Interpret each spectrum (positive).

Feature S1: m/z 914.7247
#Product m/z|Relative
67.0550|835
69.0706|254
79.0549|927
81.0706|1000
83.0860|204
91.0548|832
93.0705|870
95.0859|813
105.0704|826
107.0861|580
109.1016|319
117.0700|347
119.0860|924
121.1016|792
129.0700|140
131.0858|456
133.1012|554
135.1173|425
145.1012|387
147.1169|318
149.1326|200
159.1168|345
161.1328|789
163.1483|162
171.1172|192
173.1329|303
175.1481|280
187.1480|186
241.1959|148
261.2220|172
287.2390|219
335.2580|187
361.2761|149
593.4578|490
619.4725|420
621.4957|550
The ion is C59H96NO6+. Class: Glycerolipids. tR 778 s.
Assigned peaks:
  67.0550: C5H7+
  69.0706: C5H9+
  79.0549: C6H7+
  81.0706: C6H9+
  83.0860: C6H11+
  91.0548: C7H7+
  93.0705: C7H9+
  95.0859: C7H11+
  105.0704: C8H9+
  107.0861: C8H11+
  109.1016: C8H13+
  117.0700: C9H9+
  119.0860: C9H11+
  121.1016: C9H13+
  129.0700: C10H9+
  131.0858: C10H11+
  133.1012: C10H13+
  135.1173: C10H15+
  145.1012: C11H13+
  147.1169: C11H15+
  149.1326: C11H17+
  159.1168: C12H15+
  161.1328: C12H17+
  163.1483: C12H19+
  171.1172: C13H15+
  173.1329: C13H17+
  175.1481: C13H19+
  241.1959: C18H25+
  261.2220: C18H29O+
  287.2390: C20H31O+
  361.2761: C23H37O3+
  593.4578: C39H61O4+
  619.4725: C41H63O4+
  621.4957: C44H63NO+•

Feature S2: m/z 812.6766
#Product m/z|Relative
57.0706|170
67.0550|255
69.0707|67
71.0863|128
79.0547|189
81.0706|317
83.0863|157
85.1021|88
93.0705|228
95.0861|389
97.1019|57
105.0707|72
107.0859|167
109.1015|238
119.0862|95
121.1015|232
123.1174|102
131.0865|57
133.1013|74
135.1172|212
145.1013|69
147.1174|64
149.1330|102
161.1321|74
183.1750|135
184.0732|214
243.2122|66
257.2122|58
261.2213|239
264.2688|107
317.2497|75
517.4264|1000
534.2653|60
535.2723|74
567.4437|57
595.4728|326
[M+NH4]+ of TG 48:6, C51H86O6 (rule-based lipid annotation). tR 777 s.
Assigned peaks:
  57.0706: C4H9+
  67.0550: C5H7+
  69.0707: C5H9+
  71.0863: C5H11+
  79.0547: C6H7+
  81.0706: C6H9+
  83.0863: C6H11+
  85.1021: C6H13+
  93.0705: C7H9+
  95.0861: C7H11+
  97.1019: C7H13+
  105.0707: C8H9+
  107.0859: C8H11+
  109.1015: C8H13+
  119.0862: C9H11+
  121.1015: C9H13+
  123.1174: C9H15+
  131.0865: C10H11+
  133.1013: C10H13+
  135.1172: C10H15+
  145.1013: C11H13+
  147.1174: C11H15+
  149.1330: C11H17+
  183.1750: C12H23O+
  243.2122: C18H27+
  257.2122: C15H29O3+
  264.2688: C18H34N+
  317.2497: C21H33O2+
  517.4264: C33H57O4+
  567.4437: C37H59O4+
  595.4728: C39H63O4+

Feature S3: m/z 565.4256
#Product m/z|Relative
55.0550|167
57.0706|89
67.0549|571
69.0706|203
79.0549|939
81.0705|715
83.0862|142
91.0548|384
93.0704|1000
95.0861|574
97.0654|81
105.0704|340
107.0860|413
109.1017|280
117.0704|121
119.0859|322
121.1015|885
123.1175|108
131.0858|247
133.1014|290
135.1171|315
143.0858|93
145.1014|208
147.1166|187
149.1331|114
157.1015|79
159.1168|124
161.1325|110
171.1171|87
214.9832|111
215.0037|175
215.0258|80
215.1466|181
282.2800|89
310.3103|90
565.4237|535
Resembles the [M+H-H2O]+ spectrum of DG 36:6 (m/z 595.4721); the precursor differs by -C2H6. (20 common, 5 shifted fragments) Ion formula C37H57O4+. Treat the relationship as a lead only. tR 776 s.
Assigned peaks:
  67.0549: C5H7+
  79.0549: C6H7+
  81.0705: C6H9+
  83.0862: C6H11+
  91.0548: C7H7+
  93.0704: C7H9+
  95.0861: C7H11+
  105.0704: C8H9+
  107.0860: C8H11+
  109.1017: C8H13+
  117.0704: C9H9+
  119.0859: C9H11+
  121.1015: C9H13+
  123.1175: C9H15+
  131.0858: C10H11+
  133.1014: C10H13+
  135.1171: C10H15+
  143.0858: C11H11+
  145.1014: C11H13+
  147.1166: C11H15+
  149.1331: C11H17+
  157.1015: C12H13+
  159.1168: C12H15+
  161.1325: C12H17+
  171.1171: C13H15+
  565.4237: C37H57O4+ (precursor)

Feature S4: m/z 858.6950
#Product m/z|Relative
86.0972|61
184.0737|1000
Level 3: PC 41:1 | C49H96NO8P | [M+H]+. Only the total of carbons and double bonds is known. tR 777 s.
Assigned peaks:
  86.0972: C5H12N+
  184.0737: C5H15NO4P+

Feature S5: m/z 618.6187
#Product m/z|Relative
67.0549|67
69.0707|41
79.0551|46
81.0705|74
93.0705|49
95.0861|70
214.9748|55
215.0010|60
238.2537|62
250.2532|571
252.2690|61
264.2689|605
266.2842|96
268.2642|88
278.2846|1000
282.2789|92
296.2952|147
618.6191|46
ceramide; Cer 41:1;O2; C41H81NO3; [M+H-H2O]+. Only the total of carbons and double bonds is known. tR 776 s.
Assigned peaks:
  67.0549: C5H7+
  69.0707: C5H9+
  79.0551: C6H7+
  81.0705: C6H9+
  93.0705: C7H9+
  95.0861: C7H11+
  238.2537: C16H32N+
  250.2532: C17H32N+
  252.2690: C17H34N+
  264.2689: C18H34N+
  268.2642: C17H34NO+
  278.2846: C19H36N+
  296.2952: C19H38NO+
  618.6191: C41H80NO2+ (precursor)

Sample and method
Species: Danio rerio
Instrument: Thermo Q Exactive HF-X Orbitrap
Sample: genotype: wild type; time: 4 weeks; material: muscle; method: reversed phase C18, positive/negative switching, lipidomics; chromatography: Reversed phase; ACQUITY UPLC BEH C18 (100 x 2.1mm,1.7um)
Data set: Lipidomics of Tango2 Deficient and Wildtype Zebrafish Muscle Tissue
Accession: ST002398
